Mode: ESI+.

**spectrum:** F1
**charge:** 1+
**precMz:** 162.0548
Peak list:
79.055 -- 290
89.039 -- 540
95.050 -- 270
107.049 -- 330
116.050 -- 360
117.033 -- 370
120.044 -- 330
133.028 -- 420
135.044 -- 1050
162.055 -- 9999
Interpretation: Ion formula C9H8NO2+; adduct and structure open. Collision energy 27.5.
Peak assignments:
79.055 = C6H7+ (loss of C3HNO2)
89.039 = C7H5+ (loss of C2H3NO2)
95.050 = C6H7O+ (loss of C3HNO)
107.049 = C7H7O+ (loss of C2HNO)
116.050 = C8H6N+ (loss of CH2O2)
117.033 = C8H5O+ (loss of CH3NO)
120.044 = C7H6NO+ (loss of C2H2O)
133.028 = C8H5O2+ (loss of CH3N)
135.044 = C8H7O2+ (loss of HCN)
162.055 = C9H8NO2+ precursor

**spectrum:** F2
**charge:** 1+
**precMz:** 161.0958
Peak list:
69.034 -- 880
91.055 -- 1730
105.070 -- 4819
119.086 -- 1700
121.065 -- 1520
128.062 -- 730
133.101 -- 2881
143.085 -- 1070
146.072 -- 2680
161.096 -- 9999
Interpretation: Ion formula C11H13O+; adduct and structure open. Collision energy 27.5.
Possible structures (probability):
4% 2,8-dimethyl-3,4-dihydro-2H-chromen-4-ol, Cc1cccc2c1OC(C)CC2O as [M+H-H2O]+
3% 2,6-dimethyl-2H-chromene, Cc1ccc2c(c1)C=CC(C)O2 as [M+H]+
3% 2,7-dimethyl-2H-chromene, Cc1ccc2c(c1)OC(C)C=C2 as [M+H]+
3% Cc1ccc2c(c1)C(O)C(C)CO2 as [M+H-H2O]+ (in silico)
87% other
Peak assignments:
69.034 = C4H5O+ (loss of C7H8)
91.055 = C7H7+ (loss of C4H6O)
105.070 = C8H9+ (loss of C3H4O)
119.086 = C9H11+ (loss of C2H2O)
121.065 = C8H9O+ (loss of C3H4)
128.062 = C10H8+•
133.101 = C10H13+ (loss of CO)
143.085 = C11H11+ (loss of H2O)
146.072 = C10H10O+•
161.096 = C11H13O+ precursor

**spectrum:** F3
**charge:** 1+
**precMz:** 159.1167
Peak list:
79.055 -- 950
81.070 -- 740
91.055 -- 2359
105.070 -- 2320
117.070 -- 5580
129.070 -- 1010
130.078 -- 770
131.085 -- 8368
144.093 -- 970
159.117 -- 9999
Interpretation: Ion formula C12H15+; adduct and structure open. Collision energy 27.5.
Peak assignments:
79.055 = C6H7+ (loss of C6H8)
81.070 = C6H9+ (loss of C6H6)
91.055 = C7H7+ (loss of C5H8)
105.070 = C8H9+ (loss of C4H6)
117.070 = C9H9+ (loss of C3H6)
129.070 = C10H9+ (loss of C2H6)
131.085 = C10H11+ (loss of C2H4)
144.093 = C11H12+•
159.117 = C12H15+ precursor

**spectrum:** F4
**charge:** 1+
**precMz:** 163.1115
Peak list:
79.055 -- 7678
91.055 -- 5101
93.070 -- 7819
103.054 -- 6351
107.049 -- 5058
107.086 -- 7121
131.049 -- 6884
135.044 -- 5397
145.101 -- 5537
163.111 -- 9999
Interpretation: Ion formula C11H15O+; adduct and structure open. Collision energy 27.5.
Peak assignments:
79.055 = C6H7+ (loss of C5H8O)
91.055 = C7H7+ (loss of C4H8O)
93.070 = C7H9+ (loss of C4H6O)
103.054 = C8H7+ (loss of C3H8O)
107.049 = C7H7O+ (loss of C4H8)
107.086 = C8H11+ (loss of C3H4O)
145.101 = C11H13+ (loss of H2O)
163.111 = C11H15O+ precursor

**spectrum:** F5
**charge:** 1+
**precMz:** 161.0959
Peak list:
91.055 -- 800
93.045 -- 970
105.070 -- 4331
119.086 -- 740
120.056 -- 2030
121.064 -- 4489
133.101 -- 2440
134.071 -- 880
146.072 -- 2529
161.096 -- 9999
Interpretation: Ion formula C11H13O+; adduct and structure open. Collision energy 27.5.
Possible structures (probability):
4% 2,8-dimethyl-3,4-dihydro-2H-chromen-4-ol, Cc1cccc2c1OC(C)CC2O as [M+H-H2O]+
3% 2,6-dimethyl-2H-chromene, Cc1ccc2c(c1)C=CC(C)O2 as [M+H]+
3% 2,7-dimethyl-2H-chromene, Cc1ccc2c(c1)OC(C)C=C2 as [M+H]+
3% Cc1ccc2c(c1)C(O)C(C)CO2 as [M+H-H2O]+ (in silico)
87% other
Peak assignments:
91.055 = C7H7+ (loss of C4H6O)
105.070 = C8H9+ (loss of C3H4O)
119.086 = C9H11+ (loss of C2H2O)
121.064 = C8H9O+ (loss of C3H4)
133.101 = C10H13+ (loss of CO)
146.072 = C10H10O+•
161.096 = C11H13O+ precursor

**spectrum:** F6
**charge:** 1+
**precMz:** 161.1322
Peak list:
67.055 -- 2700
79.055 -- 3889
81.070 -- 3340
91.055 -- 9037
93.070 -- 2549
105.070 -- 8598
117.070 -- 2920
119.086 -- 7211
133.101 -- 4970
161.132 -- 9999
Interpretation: Ion formula C12H17+; adduct and structure open. Collision energy 27.5.
Peak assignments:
67.055 = C5H7+ (loss of C7H10)
79.055 = C6H7+ (loss of C6H10)
81.070 = C6H9+ (loss of C6H8)
91.055 = C7H7+ (loss of C5H10)
93.070 = C7H9+ (loss of C5H8)
105.070 = C8H9+ (loss of C4H8)
117.070 = C9H9+ (loss of C3H8)
119.086 = C9H11+ (loss of C3H6)
133.101 = C10H13+ (loss of C2H4)
161.132 = C12H17+ precursor

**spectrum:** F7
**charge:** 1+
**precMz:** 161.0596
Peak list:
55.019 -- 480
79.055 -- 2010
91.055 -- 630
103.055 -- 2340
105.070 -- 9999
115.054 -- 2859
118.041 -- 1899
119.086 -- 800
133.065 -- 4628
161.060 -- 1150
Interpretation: Ion formula C10H9O2+; adduct and structure open. Collision energy 27.5.
Possible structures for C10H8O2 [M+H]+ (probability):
9% Viburtinal, Cc1cocc2c(C=O)ccc1-2
4% 3-methyl-1-benzofuran-7-carbaldehyde, Cc1coc2c(C=O)cccc12
87% other
Peak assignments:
55.019 = C3H3O+ (loss of C7H6O)
79.055 = C6H7+ (loss of C4H2O2)
91.055 = C7H7+ (loss of C3H2O2)
103.055 = C8H7+ (loss of C2H2O2)
105.070 = C8H9+ (loss of C2O2)
115.054 = C9H7+ (loss of CH2O2)
118.041 = C8H6O+•
133.065 = C9H9O+ (loss of CO)
161.060 = C10H9O2+ precursor

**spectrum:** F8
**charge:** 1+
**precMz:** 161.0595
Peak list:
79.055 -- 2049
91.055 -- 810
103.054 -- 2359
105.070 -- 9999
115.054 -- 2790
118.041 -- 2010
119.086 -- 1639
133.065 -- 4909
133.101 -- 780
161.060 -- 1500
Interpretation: Ion formula C10H9O2+; adduct and structure open. Collision energy 27.5.
Possible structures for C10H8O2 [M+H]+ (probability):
9% Viburtinal, Cc1cocc2c(C=O)ccc1-2
4% 3-methyl-1-benzofuran-7-carbaldehyde, Cc1coc2c(C=O)cccc12
87% other
Peak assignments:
79.055 = C6H7+ (loss of C4H2O2)
91.055 = C7H7+ (loss of C3H2O2)
103.054 = C8H7+ (loss of C2H2O2)
105.070 = C8H9+ (loss of C2O2)
115.054 = C9H7+ (loss of CH2O2)
118.041 = C8H6O+•
133.065 = C9H9O+ (loss of CO)
161.060 = C10H9O2+ precursor

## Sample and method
Organism listed for the study: Bombax ceiba
Instrument: Q Exactive
Project: Reference metabolome of Bombax ceiba, several tissues, redundant spectra removed
